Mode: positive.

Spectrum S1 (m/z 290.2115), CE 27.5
55.019 : 90
69.071 : 220 <C5H9+>
70.066 : 120
73.029 : 250 <C3H5O2+>
73.066 : 140
84.045 : 240 <C4H6NO+>
88.076 : 120
118.066 : 900 <C8H8N+ loss of C10H20O2>
132.081 : 310 <C9H10N+ loss of C9H18O2>
132.102 : 160
133.089 : 180
134.096 : 80
146.096 : 300 <C10H12N+ loss of C8H16O2>
150.113 : 130
176.144 : 4050 <C12H18N+ loss of C6H10O2>
202.159 : 80
246.149 : 90
290.212 : 9999 <precursor>
Interpretation: Composition C18H28NO2+; not identified further. Likely class: Pyridines and derivatives.

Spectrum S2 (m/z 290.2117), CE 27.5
57.071 : 360 <C4H9+>
69.071 : 420 <C5H9+>
70.066 : 670 <C4H8N+>
73.066 : 240
84.045 : 1000 <C4H6NO+>
85.029 : 160
88.076 : 670 <C4H10NO+>
114.092 : 240
118.066 : 1260 <C8H8N+ loss of C10H20O2>
126.055 : 210
132.081 : 530 <C9H10N+ loss of C9H18O2>
132.102 : 1060 <C6H14NO2+ loss of C12H14>
133.089 : 280
146.097 : 420 <C10H12N+ loss of C8H16O2>
150.113 : 810
176.144 : 7099 <C12H18N+ loss of C6H10O2>
246.243 : 330
290.212 : 9999 <precursor>
Interpretation: Composition C18H28NO2+; not identified further.

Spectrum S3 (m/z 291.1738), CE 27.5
61.012 : 1460 <C2H5S+>
70.066 : 150 <C4H8N+>
72.045 : 410
81.071 : 100
84.081 : 8398 <C5H10N+>
86.097 : 180 <C5H12N+>
93.071 : 100
125.096 : 100
130.065 : 310
132.084 : 9999 <C6H14NS+ loss of C7H13NO3>
159.092 : 300
185.071 : 120
215.139 : 160 <C10H19N2O3+ loss of C3H8S>
227.082 : 160
237.148 : 180
245.093 : 260
273.123 : 150
291.174 : 2700 <precursor>
Interpretation: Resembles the [M+H]+ spectrum of Met-Leu (CSCCC(N)C(=O)NC(CC(C)C)C(=O)O, m/z 263.1424); the precursor differs by +C2H4. So [M+H]+ of C13H26N2O3S. The link is tentative. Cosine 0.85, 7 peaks.

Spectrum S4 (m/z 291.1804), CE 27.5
55.055 : 2790 <C4H7+>
67.055 : 2209 <C5H7+>
71.050 : 1570 <C4H7O+>
79.055 : 1889 <C6H7+>
81.071 : 2610 <C6H9+>
83.086 : 2320 <C6H11+>
91.055 : 1689 <C7H7+>
93.071 : 2549 <C7H9+ loss of C7H18O6>
95.086 : 1629 <C7H11+ loss of C7H16O6>
97.065 : 1920 <C6H9O+ loss of C8H18O5>
101.060 : 1670 <C5H9O2+ loss of C9H18O4>
107.086 : 1770 <C8H11+ loss of C6H16O6>
125.096 : 6240 <C8H13O+ loss of C6H14O5>
149.060 : 1820 <C9H9O2+ loss of C5H18O4>
173.133 : 1629 <C13H17+ loss of CH10O6>
219.138 : 2130 <C14H19O2+ loss of H8O4>
237.149 : 9999 <C14H21O3+ loss of 3 H2O>
255.158 : 2309
Interpretation: Likely formula C14H26O6 ([M+H]+, ion C14H27O6+).

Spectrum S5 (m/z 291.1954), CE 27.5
55.055 : 4140 <C4H7+>
67.055 : 2981 <C5H7+>
79.055 : 4880 <C6H7+>
81.071 : 5898 <C6H9+>
91.055 : 5678 <C7H7+>
93.070 : 2780 <C7H9+ loss of C11H18O3>
97.102 : 2549 <C7H13+ loss of C11H14O3>
105.070 : 2719 <C8H9+ loss of C10H18O3>
107.086 : 2409 <C8H11+ loss of C10H16O3>
117.070 : 2610 <C9H9+ loss of C9H18O3>
119.086 : 6860 <C9H11+ loss of C9H16O3>
131.086 : 2849 <C10H11+ loss of C8H16O3>
135.081 : 2330 <C9H11O+ loss of C9H16O2>
145.101 : 3220 <C11H13+ loss of C7H14O3>
147.080 : 4499 <C10H11O+ loss of C8H16O2>
151.076 : 2610
273.185 : 9999 <C18H25O2+ loss of H2O>
291.195 : 9511 <precursor>
Interpretation: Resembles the [M+H-2H2O]+ spectrum of FA 18:2;O3 (m/z 293.2111); the precursor differs by -H2. Ion formula C18H27O3+. The formula is firmer than the structure.

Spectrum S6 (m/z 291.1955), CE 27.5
55.055 : 1830 <C4H7+>
67.055 : 2099 <C5H7+>
79.055 : 3139 <C6H7+>
81.071 : 4960 <C6H9+>
91.055 : 2230 <C7H7+>
93.071 : 2070 <C7H9+ loss of C11H18O3>
95.050 : 1750 <C6H7O+ loss of C12H20O2>
95.086 : 1689 <C7H11+ loss of C11H16O3>
105.070 : 1910 <C8H9+ loss of C10H18O3>
107.086 : 1420 <C8H11+ loss of C10H16O3>
117.070 : 1369 <C9H9+ loss of C9H18O3>
119.086 : 2459 <C9H11+ loss of C9H16O3>
123.081 : 1999 <C8H11O+ loss of C10H16O2>
145.101 : 1550 <C11H13+ loss of C7H14O3>
147.080 : 1529 <C10H11O+ loss of C8H16O2>
151.075 : 1529
273.185 : 3091 <C18H25O2+ loss of H2O>
291.196 : 9999 <precursor>
Interpretation: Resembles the [M+H-H2O]+ spectrum of FA 18:3;O2 (m/z 293.2111); the precursor differs by -H2. Ion formula C18H27O3+. Treat the relationship as a lead only.

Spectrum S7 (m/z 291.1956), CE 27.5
55.055 : 2849 <C4H7+>
67.055 : 2220 <C5H7+>
71.086 : 3750
81.071 : 2309 <C6H9+>
83.050 : 4770 <C5H7O+>
85.065 : 3029 <C5H9O+>
91.055 : 2390 <C7H7+>
93.070 : 2949 <C7H9+ loss of C11H18O3>
95.086 : 2700 <C7H11+ loss of C11H16O3>
99.081 : 5019 <C6H11O+ loss of C12H16O2>
105.070 : 3701 <C8H9+ loss of C10H18O3>
107.086 : 2230 <C8H11+ loss of C10H16O3>
111.081 : 2159 <C7H11O+ loss of C11H16O2>
119.086 : 3139 <C9H11+ loss of C9H16O3>
153.128 : 2939
189.128 : 2529 <C13H17O+ loss of C5H10O2>
273.185 : 4069 <C18H25O2+ loss of H2O>
291.196 : 9999 <precursor>
Interpretation: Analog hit: FA 18:4;O | [M+H-H2O]+ | delta +15.9949 | +O. That gives C18H27O3+. The link is tentative.

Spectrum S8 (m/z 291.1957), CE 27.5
55.055 : 1889 <C4H7+>
67.055 : 1880 <C5H7+>
81.071 : 1940 <C6H9+>
83.050 : 2070 <C5H7O+>
85.065 : 2759 <C5H9O+>
91.055 : 1880 <C7H7+>
93.071 : 2671 <C7H9+ loss of C11H18O3>
95.086 : 1870 <C7H11+ loss of C11H16O3>
105.070 : 3720 <C8H9+ loss of C10H18O3>
107.086 : 2719 <C8H11+ loss of C10H16O3>
119.086 : 3210 <C9H11+ loss of C9H16O3>
121.101 : 2030 <C9H13+ loss of C9H14O3>
125.096 : 1810 <C8H13O+ loss of C10H14O2>
133.101 : 2250 <C10H13+ loss of C8H14O3>
147.117 : 1880 <C11H15+ loss of C7H12O3>
189.127 : 2920 <C13H17O+ loss of C5H10O2>
273.185 : 3659 <C18H25O2+ loss of H2O>
291.196 : 9999 <precursor>
Interpretation: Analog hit: FA 18:4;O | [M+H-H2O]+ | delta +15.9949 | +O. That gives C18H27O3+. The scaffold is a hypothesis.

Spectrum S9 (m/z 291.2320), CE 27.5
55.055 : 1870 <C4H7+>
67.055 : 3859 <C5H7+>
69.071 : 1730 <C5H9+>
79.055 : 7001 <C6H7+>
81.071 : 4431 <C6H9+>
91.055 : 2390 <C7H7+>
93.071 : 9999 <C7H9+ loss of C12H22O2>
95.086 : 2959 <C7H11+ loss of C12H20O2>
105.070 : 1850 <C8H9+ loss of C11H22O2>
107.086 : 5688 <C8H11+ loss of C11H20O2>
109.102 : 1620 <C8H13+ loss of C11H18O2>
119.086 : 1429 <C9H11+ loss of C10H20O2>
121.101 : 4240 <C9H13+ loss of C10H18O2>
133.101 : 1520 <C10H13+ loss of C9H18O2>
135.117 : 5927 <C10H15+ loss of C9H16O2>
149.133 : 3640 <C11H17+ loss of C8H14O2>
259.206 : 990 <C18H27O+ loss of CH4O>
291.232 : 8300 <precursor>
Interpretation: Composition C19H31O2+; not identified further. Likely class: Fatty Acyls.

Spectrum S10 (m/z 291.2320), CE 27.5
55.055 : 1999 <C4H7+>
67.055 : 3750 <C5H7+>
69.071 : 1529 <C5H9+>
79.055 : 7270 <C6H7+>
81.071 : 4938 <C6H9+>
91.055 : 3049 <C7H7+>
93.071 : 9999 <C7H9+ loss of C12H22O2>
95.086 : 2939 <C7H11+ loss of C12H20O2>
105.070 : 2020 <C8H9+ loss of C11H22O2>
107.086 : 5371 <C8H11+ loss of C11H20O2>
109.102 : 1560 <C8H13+ loss of C11H18O2>
119.086 : 1639 <C9H11+ loss of C10H20O2>
121.102 : 4751 <C9H13+ loss of C10H18O2>
133.101 : 1500 <C10H13+ loss of C9H18O2>
135.117 : 5278 <C10H15+ loss of C9H16O2>
147.117 : 1120 <C11H15+ loss of C8H16O2>
149.133 : 2900 <C11H17+ loss of C8H14O2>
291.232 : 7060 <precursor>
Interpretation: Composition C19H31O2+; not identified further. Likely class: Fatty Acyls.

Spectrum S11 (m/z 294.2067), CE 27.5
62.061 : 120
67.055 : 140
79.055 : 160
81.071 : 310
91.055 : 110
94.042 : 180
122.037 : 580
123.117 : 180
137.060 : 9999 <C8H9O2+ loss of C9H19NO>
158.154 : 130
170.154 : 250
276.205 : 140
294.211 : 100 <precursor>
Interpretation: Composition C17H28NO3+; not identified further. Likely class: Phenols.

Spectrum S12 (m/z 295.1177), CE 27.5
55.055 : 4121 <C4H7+>
57.034 : 2690 <C3H5O+>
67.055 : 2981 <C5H7+>
69.034 : 7558 <C4H5O+>
69.071 : 3091 <C5H9+>
81.034 : 6127 <C5H5O+>
81.071 : 3249 <C6H9+>
82.042 : 2330
83.050 : 4851 <C5H7O+>
91.055 : 2600 <C7H7+>
93.071 : 3501 <C7H9+>
95.086 : 4589 <C7H11+>
111.081 : 9999 <C7H11O+ loss of C8H8O5>
139.076 : 7807 <C8H11O2+ loss of C7H8O4>
141.091 : 7411 <C8H13O2+ loss of C7H6O4>
151.076 : 2780 <C9H11O2+ loss of C6H8O4>
209.117 : 5048 <C12H17O3+ loss of C3H2O3>
295.118 : 6259 <precursor>
Interpretation: Composition C15H19O6+; not identified further.

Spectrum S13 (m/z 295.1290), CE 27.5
69.034 : 1479 <C4H5O+>
70.066 : 380
72.082 : 180
84.045 : 280
86.097 : 340
87.045 : 300
91.055 : 190
118.065 : 540 <C8H8N+ loss of C6H11NO5>
120.081 : 260
130.087 : 300
145.076 : 740 <C9H9N2+ loss of C5H10O5>
147.092 : 1090 <C9H11N2+ loss of C5H8O5>
162.079 : 340
173.071 : 1330 <C10H9N2O+ loss of C4H10O4>
175.087 : 1090 <C10H11N2O+ loss of C4H8O4>
191.082 : 9999 <C10H11N2O2+ loss of C4H8O3>
277.118 : 5288 <C14H17N2O4+ loss of H2O>
295.129 : 3579 <precursor>
Interpretation: Likely formula C14H18N2O5 ([M+H]+, ion C14H19N2O5+).
Chance of each structure for C14H18N2O5 [M+H]+: Cc1cc2[nH]c(=O)c(=O)n(CC(O)C(O)CO)c2cc1C (in silico), p=0.19; something else, p=0.81

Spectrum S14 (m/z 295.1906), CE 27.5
55.019 : 740 <C3H3O+>
55.055 : 590 <C4H7+>
67.055 : 940 <C5H7+>
69.071 : 600 <C5H9+>
73.029 : 810 <C3H5O2+>
79.055 : 710 <C6H7+>
81.071 : 3000 <C6H9+>
93.070 : 650 <C7H9+>
95.086 : 820 <C7H11+>
109.065 : 1200 <C7H9O+ loss of C10H18O3>
111.044 : 1390 <C6H7O2+ loss of C11H20O2>
137.060 : 9999 <C8H9O2+ loss of C9H18O2>
147.117 : 620 <C11H15+ loss of C6H12O4>
231.175 : 890 <C16H23O+ loss of CH2O2 + H2O>
249.186 : 1150 <C16H25O2+ loss of CH2O2>
277.180 : 5517 <C17H25O3+ loss of H2O>
277.210 : 960
295.191 : 610 <precursor>
Interpretation: Composition C17H27O4+; not identified further.

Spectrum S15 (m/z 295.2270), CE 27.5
55.055 : 2080 <C4H7+>
67.055 : 3759 <C5H7+>
69.071 : 1910 <C5H9+>
71.086 : 2459 <C5H11+>
79.055 : 2250 <C6H7+>
81.034 : 1429 <C5H5O+>
81.071 : 2800 <C6H9+>
91.055 : 1290 <C7H7+>
93.071 : 2971 <C7H9+>
95.050 : 1520 <C6H7O+>
95.086 : 2010 <C7H11+>
99.081 : 1730 <C6H11O+ loss of C12H20O2>
107.086 : 1450 <C8H11+ loss of C10H20O3>
109.102 : 1479 <C8H13+ loss of C10H18O3>
151.112 : 2190 <C10H15O+ loss of C8H16O2>
184.073 : 1629
277.216 : 7421 <C18H29O2+ loss of H2O>
295.227 : 9999 <precursor>
Interpretation: FA 18:3;O, C18H30O3, [M+H]+ (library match). Belongs to fatty acid.

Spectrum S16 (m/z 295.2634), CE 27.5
55.055 : 1379 <C4H7+>
67.055 : 4719 <C5H7+>
69.071 : 3689 <C5H9+>
73.029 : 940 <C3H5O2+>
79.055 : 700 <C6H7+>
81.071 : 8359 <C6H9+>
83.086 : 2099 <C6H11+>
93.071 : 990 <C7H9+>
95.086 : 2810 <C7H11+>
97.102 : 710 <C7H13+ loss of C12H22O2>
107.086 : 1080 <C8H11+ loss of C11H24O2>
109.102 : 9999 <C8H13+ loss of C11H22O2>
121.102 : 730 <C9H13+ loss of C10H22O2>
123.117 : 4760 <C9H15+ loss of C10H20O2>
127.112 : 700 <C8H15O+ loss of C11H20O>
137.133 : 830 <C10H17+ loss of C9H18O2>
277.253 : 800 <C19H33O+ loss of H2O>
295.263 : 4299 <precursor>
Interpretation: Composition C19H35O2+; not identified further. Likely class: Fatty Acyls.

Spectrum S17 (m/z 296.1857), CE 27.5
55.055 : 720 <C4H7+>
68.050 : 350
69.034 : 240
80.050 : 1670 <C5H6N+>
81.071 : 210
83.086 : 220
87.045 : 1390 <C4H7O2+>
118.066 : 230
120.081 : 210
136.076 : 1560 <C8H10NO+ loss of C8H16O3>
148.076 : 9550 <C9H10NO+ loss of C7H16O3>
162.092 : 310
166.086 : 870 <C9H12NO2+ loss of C7H14O2>
192.138 : 350
242.154 : 340
260.165 : 4719 <C16H22NO2+ loss of 2 H2O>
278.176 : 800 <C16H24NO3+ loss of H2O>
296.186 : 9999 <precursor>
Interpretation: Composition C16H26NO4+; not identified further.

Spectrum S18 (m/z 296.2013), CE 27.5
53.040 : 260
67.055 : 100
79.055 : 110
81.071 : 140
91.055 : 1070 <C7H7+>
93.071 : 1670 <C7H9+>
95.050 : 260
103.055 : 1180 <C8H7+ loss of C12H19NO>
105.045 : 130
118.065 : 390
121.065 : 9960 <C8H9O+ loss of C12H17N>
132.081 : 100
146.096 : 130
176.144 : 6240 <C12H18N+ loss of C8H8O>
296.201 : 9999 <precursor>
Interpretation: Composition C20H26NO+; not identified further.

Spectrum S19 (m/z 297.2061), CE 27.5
69.071 : 960 <C5H9+>
81.071 : 830 <C6H9+>
93.070 : 900 <C7H9+>
95.086 : 880 <C7H11+>
107.086 : 980 <C8H11+ loss of C9H18O4>
115.076 : 1150 <C6H11O2+ loss of C11H18O2>
121.065 : 980 <C8H9O+ loss of C9H20O3>
123.081 : 800 <C8H11O+ loss of C9H18O3>
135.081 : 2639 <C9H11O+ loss of C8H18O3>
135.117 : 760 <C10H15+ loss of C7H14O4>
163.076 : 1110 <C10H11O2+ loss of C7H18O2>
191.143 : 6821 <C13H19O+ loss of C4H10O3>
205.159 : 1230 <C14H21O+ loss of C3H8O3>
215.143 : 1300 <C15H19O+ loss of C2H10O3>
233.154 : 9999 <C15H21O2+ loss of C2H8O2>
265.180 : 2070 <C16H25O3+ loss of CH4O>
279.195 : 1070 <C17H27O3+ loss of H2O>
297.206 : 4650 <precursor>
Interpretation: Composition C17H29O4+; not identified further.

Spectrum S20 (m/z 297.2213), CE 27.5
67.055 : 3449 <C5H7+>
69.071 : 3559 <C5H9+>
81.071 : 5488 <C6H9+>
91.055 : 3921 <C7H7+>
93.071 : 6362 <C7H9+>
95.086 : 9848 <C7H11+>
105.070 : 8871 <C8H9+ loss of C13H20O>
107.086 : 4480 <C8H11+ loss of C13H18O>
109.102 : 3589 <C8H13+ loss of C13H16O>
119.086 : 6440 <C9H11+ loss of C12H18O>
121.102 : 9999 <C9H13+ loss of C12H16O>
123.117 : 6181 <C9H15+ loss of C12H14O>
133.101 : 5039 <C10H13+ loss of C11H16O>
145.101 : 5371 <C11H13+ loss of C10H16O>
147.117 : 3459 <C11H15+ loss of C10H14O>
157.101 : 6098 <C12H13+ loss of C9H16O>
175.112 : 3091 <C12H15O+ loss of C9H14>
297.222 : 5507 <precursor>
Interpretation: Composition C21H29O+; not identified further.

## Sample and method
Organism listed for the study: Solanum nigrum
Mass spectrometer: Q Exactive
Data set: Reference metabolome of Solanum nigrum, several tissues, redundant spectra removed
